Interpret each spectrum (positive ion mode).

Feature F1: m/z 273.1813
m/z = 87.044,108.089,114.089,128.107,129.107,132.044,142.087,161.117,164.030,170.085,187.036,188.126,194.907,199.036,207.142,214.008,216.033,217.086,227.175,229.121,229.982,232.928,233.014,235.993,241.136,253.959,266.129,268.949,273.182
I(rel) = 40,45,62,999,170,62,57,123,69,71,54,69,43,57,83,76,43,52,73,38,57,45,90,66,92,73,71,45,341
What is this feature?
Likely formula C13H24N2O4 ([M+H]+, ion C13H25N2O4+). Class: Carboxylic acids and derivatives. (p = 0.93). Elutes at 0.8 min.
Annotated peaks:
- 87.044 C4H7O2+
- 128.107 C7H14NO+
- 132.044 C8H6NO+
- 142.087 C7H12NO2+
- 161.117 C8H17O3+
- 227.175 C12H23N2O2+ (loss of CH2O2)
- 273.182 C13H25N2O4+ precursor

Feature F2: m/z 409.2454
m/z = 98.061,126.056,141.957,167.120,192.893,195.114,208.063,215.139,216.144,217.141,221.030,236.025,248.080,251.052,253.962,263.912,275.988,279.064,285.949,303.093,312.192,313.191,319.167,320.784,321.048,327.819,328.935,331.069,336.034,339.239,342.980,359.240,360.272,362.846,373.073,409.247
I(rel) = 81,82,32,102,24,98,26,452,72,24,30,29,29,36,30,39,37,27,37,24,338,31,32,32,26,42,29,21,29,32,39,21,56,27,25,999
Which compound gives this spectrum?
Likely formula C20H32N4O5 ([M+H]+, ion C20H33N4O5+). Class: Polypeptides. (p = 0.94). Elutes at 1.6 min.
Possible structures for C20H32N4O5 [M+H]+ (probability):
- CC(C)C(NC(=O)C1CCCN1C(=O)C1CCCN1C(=O)C1CCCN1)C(=O)O (in silico) 0.23
- none of these 0.77
Annotated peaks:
- 98.061 C5H8NO+
- 126.056 C6H8NO2+
- 195.114 C10H15N2O2+
- 215.139 C10H19N2O3+
- 221.030 C8H5N4O4+
- 312.192 C15H26N3O4+ (loss of C5H7NO)
- 313.191 C19H25N2O2+ (loss of CH8N2O3)
- 319.167 C17H23N2O4+ (loss of C3H10N2O)
- 339.239 C17H31N4O3+ (loss of C3H2O2)
- 409.247 C20H33N4O5+ precursor

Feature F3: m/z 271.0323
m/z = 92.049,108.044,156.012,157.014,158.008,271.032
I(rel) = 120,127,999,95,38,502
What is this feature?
Putatively sulfamethizole (C9H10N4O2S2, [M+H]+): Cc1nnc(NS(=O)(=O)c2ccc(N)cc2)s1. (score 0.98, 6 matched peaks). Elutes at 2.2 min.
Annotated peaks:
- 92.049 C6H6N+ from *c1ccc(N)cc1
- 108.044 C6H6NO+
- 156.012 C6H6NO2S+ from *S(=O)(=O)c1ccc(N)cc1
- 271.032 C9H11N4O2S2+ precursor

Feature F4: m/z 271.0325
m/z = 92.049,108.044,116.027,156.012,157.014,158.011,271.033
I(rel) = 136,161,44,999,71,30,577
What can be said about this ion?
sulfamethizole, C9H10N4O2S2, [M+H]+, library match (level 2). SMILES Cc1nnc(NS(=O)(=O)c2ccc(N)cc2)s1 Regioisomers cannot be ruled out by MS2. Class: Benzenoids > Benzene and substituted derivatives. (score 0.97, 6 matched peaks). Elutes at 2.2 min.
Annotated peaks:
- 92.049 C6H6N+ from *c1ccc(N)cc1
- 108.044 C6H6NO+
- 116.027 C3H6N3S+
- 156.012 C6H6NO2S+ from *S(=O)(=O)c1ccc(N)cc1
- 271.033 C9H11N4O2S2+ precursor

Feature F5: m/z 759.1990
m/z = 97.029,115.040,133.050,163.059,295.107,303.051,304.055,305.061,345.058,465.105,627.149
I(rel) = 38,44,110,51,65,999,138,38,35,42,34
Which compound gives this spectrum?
Likely formula C32H38O21 ([M+H]+, ion C32H39O21+). (p = 0.99). Elutes at 2.5 min.
Possible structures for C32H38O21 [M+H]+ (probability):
- O=c1c(OC2OC(COC3OC(CO)C(O)C(O)C3O)C(O)C(O)C2OC2OCC(O)(CO)C2O)c(-c2ccc(O)c(O)c2)oc2cc(O)cc(O)c12 (in silico) 0.06
- O=c1c(OC2OC(CO)C(O)C(OC3OC(CO)C(O)C(O)C3OC3OCC(O)C(O)C3O)C2O)c(-c2ccc(O)c(O)c2)oc2cc(O)cc(O)c12 0.05
- O=c1c(OC2OC(CO)C(O)C(O)C2OC2OC(CO)C(O)C(O)C2OC2OCC(O)C(O)C2O)c(-c2ccc(O)c(O)c2)oc2cc(O)cc(O)c12 (in silico) 0.03
- none of these 0.86
Annotated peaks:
- 115.040 C5H7O3+
- 133.050 C5H9O4+
- 163.059 C6H11O5+
- 303.051 C15H11O7+
- 465.105 C21H21O12+

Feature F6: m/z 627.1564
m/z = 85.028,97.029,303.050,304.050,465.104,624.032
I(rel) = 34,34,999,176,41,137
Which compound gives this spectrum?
Ion formula C27H31O17+; adduct and structure open. Class: Flavonoids. (p = 0.99). Elutes at 2.5 min.
Possible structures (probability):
- Delphinidin 3,5-diglucoside, OCC1OC(Oc2cc3c(OC4OC(CO)C(O)C(O)C4O)cc(O)cc3[o+]c2-c2cc(O)c(O)c(O)c2)C(O)C(O)C1O as [M]+ 0.17
- q-Gal-glu, O=c1c(OC2OC(CO)C(O)C(O)C2O)c(-c2ccc(O)c(O)c2)oc2cc(OC3OC(CO)C(O)C(O)C3O)cc(O)c12 as [M+H]+ 0.08
- none of these 0.75
Annotated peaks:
- 303.050 C15H11O7+
- 465.104 C21H21O12+

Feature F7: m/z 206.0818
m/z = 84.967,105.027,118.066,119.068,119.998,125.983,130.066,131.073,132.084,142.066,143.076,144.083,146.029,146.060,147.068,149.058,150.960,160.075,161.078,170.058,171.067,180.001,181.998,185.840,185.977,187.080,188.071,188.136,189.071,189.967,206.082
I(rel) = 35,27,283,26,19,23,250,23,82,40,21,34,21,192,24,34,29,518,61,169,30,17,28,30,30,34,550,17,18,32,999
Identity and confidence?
Indolelactic acid, C11H11NO3, [M+H]+, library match (level 2). SMILES O=C(O)C(O)Cc1c[nH]c2ccccc12. Belongs to Indoles and derivatives. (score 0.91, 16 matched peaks). Elutes at 2.5 min.
Annotated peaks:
- 118.066 C8H8N+ from *c1c[nH]c2ccccc12
- 130.066 C9H8N+ indolylmethyl (quinolinium)
- 142.066 C10H8N+ (loss of CH2O2 + H2O)
- 146.060 C9H8NO+ (loss of C2H4O2)
- 160.075 C10H10NO+ (loss of CH2O2)
- 188.071 C11H10NO2+ (loss of H2O)
- 206.082 C11H12NO3+ precursor

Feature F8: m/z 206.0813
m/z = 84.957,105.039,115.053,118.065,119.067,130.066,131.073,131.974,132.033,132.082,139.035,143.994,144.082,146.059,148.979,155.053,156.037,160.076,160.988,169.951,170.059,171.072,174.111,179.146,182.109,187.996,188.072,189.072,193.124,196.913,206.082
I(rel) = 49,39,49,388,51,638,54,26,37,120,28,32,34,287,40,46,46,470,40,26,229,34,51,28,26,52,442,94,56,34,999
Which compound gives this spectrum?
Neutral formula C11H11NO3 ([M+H]+); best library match Indolelactic acid, SMILES c1ccc2[nH]cc(CC(O)C(=O)O)c2c1. Isomers are not excluded. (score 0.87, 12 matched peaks). Elutes at 2.6 min.
Annotated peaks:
- 115.053 C9H7+ (loss of C2H5NO3)
- 118.065 C8H8N+ from *c1c[nH]c2ccccc12
- 130.066 C9H8N+ indolylmethyl (quinolinium)
- 132.082 C9H10N+ from *Cc1c[nH]c2ccccc12
- 144.082 C10H10N+ (loss of CH2O3)
- 146.059 C9H8NO+ (loss of C2H4O2)
- 160.076 C10H10NO+ (loss of CH2O2)
- 170.059 C11H8NO+ (loss of 2 H2O)
- 188.072 C11H10NO2+ (loss of H2O)
- 206.082 C11H12NO3+ precursor

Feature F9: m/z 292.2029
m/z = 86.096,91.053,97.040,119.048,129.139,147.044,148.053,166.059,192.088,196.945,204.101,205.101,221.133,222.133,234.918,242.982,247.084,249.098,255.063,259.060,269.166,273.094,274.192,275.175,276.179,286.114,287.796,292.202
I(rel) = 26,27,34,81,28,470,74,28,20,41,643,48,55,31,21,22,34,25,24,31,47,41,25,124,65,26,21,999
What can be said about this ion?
Ion formula C16H26N3O2+; adduct and structure open. Possibly formed in the source. (p = 1.00). Elutes at 2.8 min.
Annotated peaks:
- 86.096 C5H12N+
- 91.053 C7H7+
- 97.040 C4H5N2O+
- 119.048 C8H7O+
- 129.139 C7H17N2+
- 147.044 C9H7O2+
- 204.101 C12H14NO2+ (loss of C4H12N2)
- 275.175 C16H23N2O2+ (loss of NH3)
- 292.202 C16H26N3O2+ precursor

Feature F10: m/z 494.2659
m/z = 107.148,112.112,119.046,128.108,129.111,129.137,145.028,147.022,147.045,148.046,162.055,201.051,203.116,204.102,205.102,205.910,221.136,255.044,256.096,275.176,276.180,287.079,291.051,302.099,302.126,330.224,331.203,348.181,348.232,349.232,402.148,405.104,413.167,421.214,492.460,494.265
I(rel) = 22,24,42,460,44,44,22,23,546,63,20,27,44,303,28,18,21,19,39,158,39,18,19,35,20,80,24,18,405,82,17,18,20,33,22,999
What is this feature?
Likely formula C28H35N3O5 ([M+H]+, ion C28H36N3O5+). (p = 0.95). Elutes at 2.9 min.
Annotated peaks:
- 112.112 C7H14N+
- 119.046 C3H7N2O3+
- 128.108 C7H14NO+
- 147.045 C9H7O2+
- 201.051 C7H9N2O5+
- 204.102 C12H14NO2+
- 256.096 C15H14NO3+
- 275.176 C16H23N2O2+
- 330.224 C24H28N+
- 331.203 C19H27N2O3+
- 348.232 C24H30NO+
- 421.214 C25H29N2O4+ (loss of C3H7NO)
- 494.265 C28H36N3O5+ precursor

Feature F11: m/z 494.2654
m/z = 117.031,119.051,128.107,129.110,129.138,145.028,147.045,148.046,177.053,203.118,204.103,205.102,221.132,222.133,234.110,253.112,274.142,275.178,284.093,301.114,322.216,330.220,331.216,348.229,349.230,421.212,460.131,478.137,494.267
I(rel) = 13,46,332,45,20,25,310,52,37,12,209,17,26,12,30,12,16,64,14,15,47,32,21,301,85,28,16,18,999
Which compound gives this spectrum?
Likely formula C28H35N3O5 ([M+H]+, ion C28H36N3O5+). (p = 0.96). Elutes at 2.9 min.
Annotated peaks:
- 128.107 C7H14NO+
- 129.138 C7H17N2+
- 145.028 C9H5O2+
- 147.045 C9H7O2+
- 204.103 C12H14NO2+
- 205.102 C16H13+
- 221.132 C17H17+
- 234.110 C8H16N3O5+
- 284.093 C16H14NO4+
- 322.216 C22H28NO+
- 331.216 C23H27N2+
- 348.229 C19H30N3O3+
- 421.212 C25H29N2O4+ (loss of C3H7NO)
- 494.267 C28H36N3O5+ precursor

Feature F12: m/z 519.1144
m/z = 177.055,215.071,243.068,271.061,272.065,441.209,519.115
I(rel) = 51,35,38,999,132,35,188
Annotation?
Likely formula C24H22O13 ([M+H]+, ion C24H23O13+). Class: Isoflavonoids. (p = 0.87). Elutes at 3.2 min.
Possible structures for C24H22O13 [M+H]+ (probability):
- Malonylgenistin, O=C(O)CC(=O)OCC1OC(Oc2cc(O)c3c(=O)c(-c4ccc(O)cc4)coc3c2)C(O)C(O)C1O 0.10
- none of these 0.90
Annotated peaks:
- 177.055 C10H9O3+
- 271.061 C15H11O5+
- 519.115 C24H23O13+ precursor

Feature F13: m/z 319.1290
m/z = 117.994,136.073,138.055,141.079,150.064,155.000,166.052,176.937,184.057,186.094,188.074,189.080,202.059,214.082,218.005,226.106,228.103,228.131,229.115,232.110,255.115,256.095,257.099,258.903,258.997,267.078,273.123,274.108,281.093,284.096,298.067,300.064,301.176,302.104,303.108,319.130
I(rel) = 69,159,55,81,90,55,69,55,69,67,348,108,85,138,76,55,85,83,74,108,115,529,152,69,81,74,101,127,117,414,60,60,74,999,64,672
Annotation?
Ion formula C16H19N2O5+; adduct and structure open. (p = 0.98). Elutes at 3.3 min.
Annotated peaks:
- 138.055 C7H8NO2+
- 226.106 C11H16NO4+ (loss of C5H3NO)
- 228.103 C14H14NO2+ (loss of C2H5NO3)
- 255.115 C15H15N2O2+ (loss of CH2O2 + H2O)
- 256.095 C15H14NO3+ (loss of CH5NO2)
- 267.078 C15H11N2O3+ (loss of CH8O2)
- 273.123 C15H17N2O3+ (loss of CH2O2)
- 274.108 C15H16NO4+ (loss of CH3NO)
- 302.104 C16H16NO5+ (loss of NH3)
- 319.130 C16H19N2O5+ precursor

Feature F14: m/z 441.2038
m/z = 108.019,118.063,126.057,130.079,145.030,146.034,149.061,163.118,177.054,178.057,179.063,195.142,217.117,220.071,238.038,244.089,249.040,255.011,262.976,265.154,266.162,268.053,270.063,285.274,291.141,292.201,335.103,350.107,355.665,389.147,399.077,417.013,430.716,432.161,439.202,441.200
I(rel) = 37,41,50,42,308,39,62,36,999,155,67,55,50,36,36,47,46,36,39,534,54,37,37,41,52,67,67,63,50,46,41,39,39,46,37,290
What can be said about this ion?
[M+H]+ of C24H28N2O6. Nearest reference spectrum Diferuloyl putrescine, COc1cc(C=CC(=O)NCCCCNC(=O)C=Cc2ccc(O)c(OC)c2)ccc1O; the fit is partial, so an isomer is as likely. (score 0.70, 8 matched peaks). Elutes at 3.4 min.
Annotated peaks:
- 145.030 C9H5O2+
- 149.061 C9H9O2+
- 177.054 C10H9O3+
- 265.154 C14H21N2O3+
- 441.200 C24H29N2O6+ precursor

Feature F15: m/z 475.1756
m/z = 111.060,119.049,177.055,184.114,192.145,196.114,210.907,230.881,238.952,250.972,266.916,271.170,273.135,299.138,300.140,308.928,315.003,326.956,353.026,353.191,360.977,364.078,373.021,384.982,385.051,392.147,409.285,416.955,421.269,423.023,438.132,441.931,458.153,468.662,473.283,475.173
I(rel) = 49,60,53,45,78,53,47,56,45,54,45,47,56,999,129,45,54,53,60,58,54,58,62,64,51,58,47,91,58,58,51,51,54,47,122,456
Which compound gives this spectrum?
Not annotated. Elutes at 3.4 min.

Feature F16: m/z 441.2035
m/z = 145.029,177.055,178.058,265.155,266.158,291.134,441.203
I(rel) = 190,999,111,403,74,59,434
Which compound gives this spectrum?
Level 2: Diferuloyl putrescine | C24H28N2O6 | [M+H]+ | COc1cc(C=CC(=O)NCCCCNC(=O)C=Cc2ccc(O)c(OC)c2)ccc1O No standard was run, so an isomer is possible. Elutes at 3.5 min.
Annotated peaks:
- 145.029 C9H5O2+
- 177.055 C10H9O3+ feruloyl acylium
- 265.155 C14H21N2O3+ from *NCCCCNC(=O)C=Cc1ccc(O)c(OC)c1
- 291.134 C15H19N2O4+ from *C(=O)NCCCCNC(=O)C=Cc1ccc(O)c(OC)c1
- 441.203 C24H29N2O6+ precursor

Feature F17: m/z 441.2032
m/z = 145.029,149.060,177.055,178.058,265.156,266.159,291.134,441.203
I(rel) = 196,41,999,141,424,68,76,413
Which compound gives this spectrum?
C24H28N2O6, seen as [M+H]+. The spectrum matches Diferuloyl putrescine, COc1cc(C=CC(=O)NCCCCNC(=O)C=Cc2ccc(O)c(OC)c2)ccc1O (MSI level 2). Elutes at 3.5 min.
Annotated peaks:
- 145.029 C9H5O2+
- 149.060 C9H9O2+ from *C=Cc1ccc(O)c(OC)c1
- 177.055 C10H9O3+ feruloyl acylium
- 265.156 C14H21N2O3+ from *NCCCCNC(=O)C=Cc1ccc(O)c(OC)c1
- 291.134 C15H19N2O4+ from *C(=O)NCCCCNC(=O)C=Cc1ccc(O)c(OC)c1
- 441.203 C24H29N2O6+ precursor

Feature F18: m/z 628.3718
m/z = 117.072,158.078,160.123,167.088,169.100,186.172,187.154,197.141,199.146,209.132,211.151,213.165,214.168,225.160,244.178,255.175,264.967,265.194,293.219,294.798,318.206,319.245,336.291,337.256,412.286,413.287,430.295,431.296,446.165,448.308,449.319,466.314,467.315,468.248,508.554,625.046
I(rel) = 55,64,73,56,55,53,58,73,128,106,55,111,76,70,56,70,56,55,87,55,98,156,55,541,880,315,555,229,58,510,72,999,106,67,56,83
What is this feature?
Likely formula C32H53NO11 ([M+H]+, ion C32H54NO11+). Class: Steroids and steroid derivatives. (p = 0.95). Elutes at 3.8 min.
Possible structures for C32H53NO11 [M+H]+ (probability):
- CC(CCC(=O)NCC(=O)O)C1CCC2C3C(O)CC4CC(OC5OC(CO)C(O)C(O)C5O)CCC4(C)C3CC(O)C12C (in silico) 0.08
- CC(CCC(=O)NCC(=O)O)C1CCC2C3C(O)CC4CC(O)CCC4(C)C3CC(OC3OC(CO)C(O)C(O)C3O)C12C (in silico) 0.05
- CC(CCC(=O)NCC(=O)O)C1CCC2C3C(OC4OC(CO)C(O)C(O)C4O)CC4CC(O)CCC4(C)C3CC(O)C12C (in silico) 0.03
- none of these 0.84
Annotated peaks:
- 169.100 C13H13+
- 209.132 C16H17+
- 213.165 C16H21+
- 255.175 C18H23O+
- 265.194 C20H25+
- 318.206 C19H28NO3+
- 336.291 C21H38NO2+
- 337.256 C17H37O6+
- 430.295 C26H40NO4+
- 446.165 C19H28NO11+
- 448.308 C26H42NO5+
- 468.248 C20H38NO11+

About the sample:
Organism or sample type: Homo sapiens
MS platform: impact
Preparation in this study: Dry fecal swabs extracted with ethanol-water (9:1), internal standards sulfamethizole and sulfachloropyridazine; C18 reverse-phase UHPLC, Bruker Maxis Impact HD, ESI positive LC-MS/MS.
This injection: time: day 12; clinical group: healthy; material: feces; extract: ethanol-water (9:1); method: C18 reverse phase, ESI positive, Maxis Impact HD
Data set: Malawi Legume Study
Repository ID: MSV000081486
